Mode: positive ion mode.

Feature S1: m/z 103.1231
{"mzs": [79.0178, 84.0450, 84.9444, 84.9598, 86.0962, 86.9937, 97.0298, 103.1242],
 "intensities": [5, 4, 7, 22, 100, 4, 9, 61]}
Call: C5H15N2+; most likely C5H14N2 as [M+H]+. No structure assigned. (p = 0.96). Elutes at 0.5 min.
Structure candidates for C5H14N2 [M+H]+, most likely first: Cadaverine, NCCCCCN (0.31) | Dimethylaminopropylamine, CN(C)CCCN (0.06) | something else (0.63)

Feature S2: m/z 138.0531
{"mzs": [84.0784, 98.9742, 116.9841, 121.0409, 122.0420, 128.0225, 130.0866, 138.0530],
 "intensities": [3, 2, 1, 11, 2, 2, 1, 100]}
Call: No confident match or formula. Elutes at 0.3 min.

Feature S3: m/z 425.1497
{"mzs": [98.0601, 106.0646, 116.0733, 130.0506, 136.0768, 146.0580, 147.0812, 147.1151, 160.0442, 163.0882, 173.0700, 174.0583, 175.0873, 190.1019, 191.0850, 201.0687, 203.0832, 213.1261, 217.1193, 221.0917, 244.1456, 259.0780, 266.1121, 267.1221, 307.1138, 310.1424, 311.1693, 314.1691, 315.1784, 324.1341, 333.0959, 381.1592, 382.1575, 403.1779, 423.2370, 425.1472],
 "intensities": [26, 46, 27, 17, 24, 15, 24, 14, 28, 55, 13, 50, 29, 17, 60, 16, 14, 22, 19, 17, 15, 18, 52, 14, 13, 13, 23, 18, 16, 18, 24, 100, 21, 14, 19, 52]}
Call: C18H25N4O6S+; most likely C18H24N4O6S as [M+H]+. No structure assigned. Class: Carboxylic acids and derivatives. (p = 0.92). Elutes at 2.2 min.

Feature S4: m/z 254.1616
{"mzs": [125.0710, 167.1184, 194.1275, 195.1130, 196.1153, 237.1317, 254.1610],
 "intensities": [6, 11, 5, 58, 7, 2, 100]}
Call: Fragments: 195.1130 C10H15N2O2+, 194.1275 C10H16N3O+, 167.1184 C9H15N2O+, 125.0710 C6H9N2O+. C11H20N5O2+; most likely C11H19N5O2 as [M+H]+. No structure assigned. (p = 0.96). Elutes at 1.4 min.
Structure candidates for C11H19N5O2 [M+H]+, most likely first: Verpacamide A, NC(N)=NCCCC1NC(=O)C2CCCN2C1=O (0.59) | something else (0.41)

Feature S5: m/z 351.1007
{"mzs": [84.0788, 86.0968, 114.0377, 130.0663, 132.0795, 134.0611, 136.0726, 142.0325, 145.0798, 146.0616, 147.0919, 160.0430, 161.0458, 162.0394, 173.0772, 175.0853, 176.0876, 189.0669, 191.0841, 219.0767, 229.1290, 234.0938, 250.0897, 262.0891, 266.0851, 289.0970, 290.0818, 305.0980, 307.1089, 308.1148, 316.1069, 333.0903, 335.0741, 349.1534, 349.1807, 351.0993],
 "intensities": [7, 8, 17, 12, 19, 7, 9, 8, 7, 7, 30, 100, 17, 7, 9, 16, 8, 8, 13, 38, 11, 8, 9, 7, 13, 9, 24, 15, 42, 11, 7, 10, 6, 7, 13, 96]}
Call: Peaks explained: 307.1089 C15H19N2O3S+, 160.0430 C6H10NO2S+. C16H19N2O5S+; most likely C16H18N2O5S as [M+H]+. No structure assigned. (p = 0.93). Elutes at 1.9 min.
Structure candidates for C16H18N2O5S [M+H]+, most likely first: CC1(C)SC2C(NC(=O)C(O)c3ccccc3)C(=O)N2C1C(=O)O (0.10) | something else (0.90)

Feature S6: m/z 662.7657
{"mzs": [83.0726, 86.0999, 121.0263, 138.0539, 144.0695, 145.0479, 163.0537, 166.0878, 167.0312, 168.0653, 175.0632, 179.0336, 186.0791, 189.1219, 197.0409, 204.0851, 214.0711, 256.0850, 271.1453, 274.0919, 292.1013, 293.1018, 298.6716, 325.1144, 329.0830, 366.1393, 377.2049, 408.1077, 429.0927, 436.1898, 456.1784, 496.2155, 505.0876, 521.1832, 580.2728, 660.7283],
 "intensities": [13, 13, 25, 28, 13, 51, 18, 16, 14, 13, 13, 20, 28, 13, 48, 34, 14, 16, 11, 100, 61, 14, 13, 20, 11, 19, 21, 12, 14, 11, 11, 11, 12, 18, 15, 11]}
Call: No annotation. Elutes at 1.3 min.

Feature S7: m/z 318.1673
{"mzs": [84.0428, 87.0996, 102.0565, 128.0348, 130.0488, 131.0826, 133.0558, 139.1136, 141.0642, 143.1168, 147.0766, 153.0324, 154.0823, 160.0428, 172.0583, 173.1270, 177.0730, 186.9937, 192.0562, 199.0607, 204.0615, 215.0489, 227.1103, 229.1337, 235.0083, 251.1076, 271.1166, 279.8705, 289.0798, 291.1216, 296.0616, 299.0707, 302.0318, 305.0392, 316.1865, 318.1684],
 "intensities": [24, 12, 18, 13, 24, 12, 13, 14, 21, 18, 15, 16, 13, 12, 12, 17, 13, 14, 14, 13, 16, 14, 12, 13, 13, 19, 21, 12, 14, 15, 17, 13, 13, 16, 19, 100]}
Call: No annotation. Elutes at 0.7 min.

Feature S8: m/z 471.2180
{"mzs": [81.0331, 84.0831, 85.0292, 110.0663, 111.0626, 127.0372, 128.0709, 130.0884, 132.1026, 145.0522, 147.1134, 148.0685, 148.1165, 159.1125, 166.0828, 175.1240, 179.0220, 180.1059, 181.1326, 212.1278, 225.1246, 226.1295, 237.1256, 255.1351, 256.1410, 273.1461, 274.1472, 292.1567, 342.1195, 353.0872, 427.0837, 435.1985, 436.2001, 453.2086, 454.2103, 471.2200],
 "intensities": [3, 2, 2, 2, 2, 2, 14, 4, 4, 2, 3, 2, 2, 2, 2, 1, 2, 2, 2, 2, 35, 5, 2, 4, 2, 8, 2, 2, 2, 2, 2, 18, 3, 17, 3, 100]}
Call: Main product ions: 453.2086 C18H33N2O11+, 435.1985 C18H31N2O10+, 225.1246 C11H17N2O3+, 128.0709 C6H10NO2+. Ion formula C18H35N2O12+; adduct and structure open. (p = 0.99). Elutes at 0.4 min.

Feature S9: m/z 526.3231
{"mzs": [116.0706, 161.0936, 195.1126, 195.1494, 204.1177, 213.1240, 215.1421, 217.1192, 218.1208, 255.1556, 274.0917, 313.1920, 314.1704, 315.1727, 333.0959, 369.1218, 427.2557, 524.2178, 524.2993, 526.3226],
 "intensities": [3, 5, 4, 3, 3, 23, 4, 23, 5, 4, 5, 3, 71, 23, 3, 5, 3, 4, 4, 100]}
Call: Fragment formulas: 314.1704 C14H24N3O5+, 217.1192 C9H17N2O4+, 213.1240 C10H17N2O3+, 161.0936 C6H13N2O3+. C25H44N5O7+; most likely C25H43N5O7 as [M+H]+. No structure assigned. (p = 0.95). Elutes at 2.4 min.
Structure candidates for C25H43N5O7 [M+H]+, most likely first: CCC(C)C(NC(=O)C(N)C(C)C)C(=O)N1CCCC1C(=O)N1CCCC1C(=O)NC(C(=O)O)C(C)O (in silico) (0.10) | CC(C)CC(NC(=O)C(N)C(C)C)C(=O)N1CCCC1C(=O)N1CCCC1C(=O)NC(C(=O)O)C(C)O (in silico) (0.07) | something else (0.83)

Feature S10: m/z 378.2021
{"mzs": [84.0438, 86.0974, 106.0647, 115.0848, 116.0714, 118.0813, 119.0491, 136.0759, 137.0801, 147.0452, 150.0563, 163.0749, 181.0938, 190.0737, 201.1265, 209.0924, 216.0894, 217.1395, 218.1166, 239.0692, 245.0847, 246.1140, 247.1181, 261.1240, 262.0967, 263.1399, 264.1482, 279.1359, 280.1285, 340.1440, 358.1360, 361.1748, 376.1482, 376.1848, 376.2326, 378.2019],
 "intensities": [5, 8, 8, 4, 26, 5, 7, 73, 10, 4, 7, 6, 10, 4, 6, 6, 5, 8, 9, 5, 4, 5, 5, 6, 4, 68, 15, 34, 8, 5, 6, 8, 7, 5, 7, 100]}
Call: Assigned ions: 263.1399 C14H19N2O3+, 136.0759 C8H10NO+. C19H28N3O5+; most likely C19H27N3O5 as [M+H]+. No structure assigned. (p = 0.94). Elutes at 2.0 min.
Structure candidates for C19H27N3O5 [M+H]+, most likely first: Val-Tyr-Pro, CC(C)C(N)C(=O)NC(Cc1ccc(O)cc1)C(=O)N1CCCC1C(=O)O (0.13) | Tyr-Val-Pro, CC(C)C(NC(=O)C(N)Cc1ccc(O)cc1)C(=O)N1CCCC1C(=O)O (0.04) | something else (0.83)

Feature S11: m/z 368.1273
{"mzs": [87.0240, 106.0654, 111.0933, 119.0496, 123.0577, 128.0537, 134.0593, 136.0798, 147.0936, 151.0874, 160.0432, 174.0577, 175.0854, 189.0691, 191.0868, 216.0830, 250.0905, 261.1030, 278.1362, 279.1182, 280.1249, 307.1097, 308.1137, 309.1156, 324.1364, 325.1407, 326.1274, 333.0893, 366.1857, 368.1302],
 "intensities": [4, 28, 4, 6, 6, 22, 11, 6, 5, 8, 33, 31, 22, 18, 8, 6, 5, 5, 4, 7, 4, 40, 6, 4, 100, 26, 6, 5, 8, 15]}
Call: Peaks explained: 324.1364 C15H22N3O3S+, 307.1097 C15H19N2O3S+, 175.0854 C10H11N2O+, 174.0577 C7H12NO2S+, 160.0432 C6H10NO2S+, 106.0654 C7H8N+. C16H22N3O5S+; most likely C16H21N3O5S as [M+H]+. No structure assigned. (p = 0.95). Elutes at 1.7 min.
Structure candidates for C16H21N3O5S [M+H]+, most likely first: CC1(C)SC(C(NC(=O)C(N)c2ccccc2)C(=O)O)NC1C(=O)O (0.51) | something else (0.49)

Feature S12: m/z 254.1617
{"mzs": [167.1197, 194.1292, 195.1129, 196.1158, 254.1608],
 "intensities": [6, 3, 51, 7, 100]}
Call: Fragments: 195.1129 C10H15N2O2+, 194.1292 C10H16N3O+. C11H20N5O2+; most likely C11H19N5O2 as [M+H]+. No structure assigned. (p = 0.93). Elutes at 1.0 min.
Structure candidates for C11H19N5O2 [M+H]+, most likely first: Verpacamide A, NC(N)=NCCCC1NC(=O)C2CCCN2C1=O (0.59) | something else (0.41)

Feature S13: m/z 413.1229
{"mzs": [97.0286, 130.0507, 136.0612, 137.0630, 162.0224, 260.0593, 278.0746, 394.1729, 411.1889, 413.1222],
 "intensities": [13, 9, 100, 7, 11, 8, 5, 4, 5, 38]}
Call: Fragments: 162.0224 C5H8NO3S+, 130.0507 C5H8NO3+, 97.0286 C5H5O2+. C15H21N6O6S+; most likely C15H20N6O6S as [M+H]+. No structure assigned. Class: 5'-deoxyribonucleosides. (p = 0.94). Elutes at 1.6 min.
Structure candidates for C15H20N6O6S [M+H]+, most likely first: CC(=O)NC(CSCC1OC(n2cnc3c(N)ncnc32)C(O)C1O)C(=O)O (in silico) (0.22) | something else (0.78)

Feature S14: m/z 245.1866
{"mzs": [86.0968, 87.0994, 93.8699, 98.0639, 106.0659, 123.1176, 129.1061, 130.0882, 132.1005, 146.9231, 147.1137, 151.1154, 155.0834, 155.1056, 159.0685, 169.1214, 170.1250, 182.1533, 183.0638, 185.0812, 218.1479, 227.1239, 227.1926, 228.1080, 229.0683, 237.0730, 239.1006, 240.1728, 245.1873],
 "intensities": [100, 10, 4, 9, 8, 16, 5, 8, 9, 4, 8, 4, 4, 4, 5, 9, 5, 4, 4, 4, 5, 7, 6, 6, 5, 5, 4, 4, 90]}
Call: Fragments: 169.1214 C10H17O2+, 147.1137 C6H15N2O2+, 132.1005 C6H14NO2+, 123.1176 C9H15+, 106.0659 C7H8N+, 86.0968 C5H12N+. C12H25N2O3+; most likely C12H24N2O3 as [M+H]+. No structure assigned. (p = 0.90). Elutes at 2.1 min.
Structure candidates for C12H24N2O3 [M+H]+, most likely first: Leucylleucine, CC(C)CC(N)C(=O)NC(CC(C)C)C(=O)O (0.18) | 2-[[(2S)-2-amino-4-methylpentanoyl]amino]hexanoic acid, CCCCC(NC(=O)C(N)CC(C)C)C(=O)O (0.06) | H-Leu-Ile-OH, CCC(C)C(NC(=O)C(N)CC(C)C)C(=O)O (0.05) | something else (0.71)

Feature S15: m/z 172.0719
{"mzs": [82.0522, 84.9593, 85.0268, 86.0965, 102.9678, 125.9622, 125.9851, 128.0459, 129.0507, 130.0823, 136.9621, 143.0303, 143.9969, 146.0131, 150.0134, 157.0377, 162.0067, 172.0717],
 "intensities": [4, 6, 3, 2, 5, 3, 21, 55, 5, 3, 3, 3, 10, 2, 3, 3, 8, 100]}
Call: Best structure, with high confidence: Metronidazole, Cc1ncc([N+](=O)[O-])n1CCO (C6H9N3O3, [M+H]+). (p = 0.93). Elutes at 1.2 min.
Structure candidates for C6H9N3O3 [M+H]+, most likely first: Metronidazole, Cc1ncc([N+](=O)[O-])n1CCO (0.93) | something else (0.07)

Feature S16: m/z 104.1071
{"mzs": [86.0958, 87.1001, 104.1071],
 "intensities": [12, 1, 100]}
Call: Ion formula C5H14NO+; adduct and structure open. (p = 1.00). Elutes at 0.3 min.

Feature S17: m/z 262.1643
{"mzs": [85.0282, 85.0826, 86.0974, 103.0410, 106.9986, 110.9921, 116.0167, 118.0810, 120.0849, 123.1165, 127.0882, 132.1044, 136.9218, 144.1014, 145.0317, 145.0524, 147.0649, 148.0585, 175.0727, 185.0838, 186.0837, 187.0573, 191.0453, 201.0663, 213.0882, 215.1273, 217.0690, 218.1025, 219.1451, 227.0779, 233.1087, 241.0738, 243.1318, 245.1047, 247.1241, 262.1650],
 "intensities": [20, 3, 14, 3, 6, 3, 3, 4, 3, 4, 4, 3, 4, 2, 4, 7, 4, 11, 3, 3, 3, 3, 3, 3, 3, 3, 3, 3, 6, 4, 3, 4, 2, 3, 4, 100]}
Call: Assigned ions: 215.1273 C11H19O4+, 147.0649 C6H11O4+, 123.1165 C9H15+, 106.9986 C2H3O5+, 86.0974 C5H12N+, 85.0282 C4H5O2+. Fragments are those of a acylcarnitine. Mass fits CAR 5:0;O, C12H23NO5, as [M+H]+. Elutes at 1.1 min.

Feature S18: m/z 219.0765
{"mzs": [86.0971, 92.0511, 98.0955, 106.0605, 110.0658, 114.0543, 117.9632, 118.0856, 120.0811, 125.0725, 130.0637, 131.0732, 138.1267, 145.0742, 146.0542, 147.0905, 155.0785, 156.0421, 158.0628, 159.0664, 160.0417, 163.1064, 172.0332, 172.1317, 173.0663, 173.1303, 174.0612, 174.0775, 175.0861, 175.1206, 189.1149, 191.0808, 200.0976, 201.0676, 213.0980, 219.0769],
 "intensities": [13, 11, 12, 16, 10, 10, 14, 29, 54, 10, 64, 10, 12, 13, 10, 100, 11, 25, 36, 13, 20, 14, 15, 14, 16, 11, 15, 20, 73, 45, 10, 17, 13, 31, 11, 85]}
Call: Fragments: 175.0861 C10H11N2O+, 147.0905 C9H11N2+, 130.0637 C9H8N+. C11H11N2O3+; most likely C11H10N2O3 as [M+H]+. No structure assigned. (p = 0.92). Elutes at 2.0 min.
Structure candidates for C11H10N2O3 [M+H]+, most likely first: 4-(3-methyl-5-oxo-4H-pyrazol-1-yl)benzoic acid, CC1=NN(c2ccc(C(=O)O)cc2)C(=O)C1 (0.21) | 4-(5-methyl-3-oxo-1H-pyrazol-2-yl)benzoic acid, Cc1cc(=O)n(-c2ccc(C(=O)O)cc2)[nH]1 (0.09) | CC1=NCC(=O)Nc2cc(C(=O)O)ccc21 (0.03) | something else (0.67)

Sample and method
Source: Mus musculus
Mass spectrometer: maXis
Preparation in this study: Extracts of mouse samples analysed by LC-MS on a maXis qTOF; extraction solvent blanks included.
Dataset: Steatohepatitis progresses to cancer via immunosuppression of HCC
Keywords: HCC, NAFLD, NASH
MassIVE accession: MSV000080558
